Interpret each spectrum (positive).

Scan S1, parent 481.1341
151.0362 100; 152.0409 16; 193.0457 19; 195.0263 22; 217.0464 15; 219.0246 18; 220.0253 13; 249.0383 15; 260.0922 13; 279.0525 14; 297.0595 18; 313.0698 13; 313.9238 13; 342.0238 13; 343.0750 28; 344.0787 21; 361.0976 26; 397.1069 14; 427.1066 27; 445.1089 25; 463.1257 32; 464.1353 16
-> The ion is best explained as C21H18FN8O5+. tR 125 s.

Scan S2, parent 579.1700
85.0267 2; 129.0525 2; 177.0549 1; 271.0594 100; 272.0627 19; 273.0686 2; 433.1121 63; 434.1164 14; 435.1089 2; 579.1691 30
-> Fragments: 433.1121 C21H21O10+, 271.0594 C15H11O5+. The ion is C27H31O14+. (p = 1.00). tR 160 s.

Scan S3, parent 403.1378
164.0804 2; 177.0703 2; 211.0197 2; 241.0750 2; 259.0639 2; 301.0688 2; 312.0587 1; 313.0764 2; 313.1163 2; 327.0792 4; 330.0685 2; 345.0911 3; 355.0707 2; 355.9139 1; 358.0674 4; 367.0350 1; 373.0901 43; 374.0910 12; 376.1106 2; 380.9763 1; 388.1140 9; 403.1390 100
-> C21H23O8+; most likely C21H22O8 as [M+H]+. No structure assigned. Class: Flavonoids. (p = 0.99). tR 314 s.
Ranked candidates for C21H22O8 [M+H]+: Nobiletin, COc1ccc(-c2cc(=O)c3c(OC)c(OC)c(OC)c(OC)c3o2)cc1OC, p=0.11; Hexamethylquercetagetin, COc1ccc(-c2oc3cc(OC)c(OC)c(OC)c3c(=O)c2OC)cc1OC, p=0.05; COc1ccc(OC)c(-c2cc(=O)c3c(OC)c(OC)c(OC)c(OC)c3o2)c1, p=0.04; not listed, p=0.80

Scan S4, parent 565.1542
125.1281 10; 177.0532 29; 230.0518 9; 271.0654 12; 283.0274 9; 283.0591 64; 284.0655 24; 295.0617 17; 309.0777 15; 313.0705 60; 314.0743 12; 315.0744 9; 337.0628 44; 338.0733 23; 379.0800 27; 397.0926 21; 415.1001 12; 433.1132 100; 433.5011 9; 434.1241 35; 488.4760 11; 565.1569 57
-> Main product ions: 433.1132 C21H21O10+, 397.0926 C21H17O8+, 337.0628 C8H17O14+, 313.0705 C17H13O6+, 295.0617 C17H11O5+, 283.0591 C16H11O5+. Tentative: Isovitexin 2''-O-arabinoside (C26H28O14, [M+H]+), O=c1cc(-c2ccc(O)cc2)oc2cc(O)c(C3OC(CO)C(O)C(O)C3OC3OCC(O)C(O)C3O)c(O)c12, or a close isomer. (Flavonoids). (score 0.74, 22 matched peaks). tR 135 s.

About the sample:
Source: Citrus sinensis
Mass spectrometer: maXis 4G
Sample: extract: ethanol; material: leaf; strain: Valencia orange
Dataset: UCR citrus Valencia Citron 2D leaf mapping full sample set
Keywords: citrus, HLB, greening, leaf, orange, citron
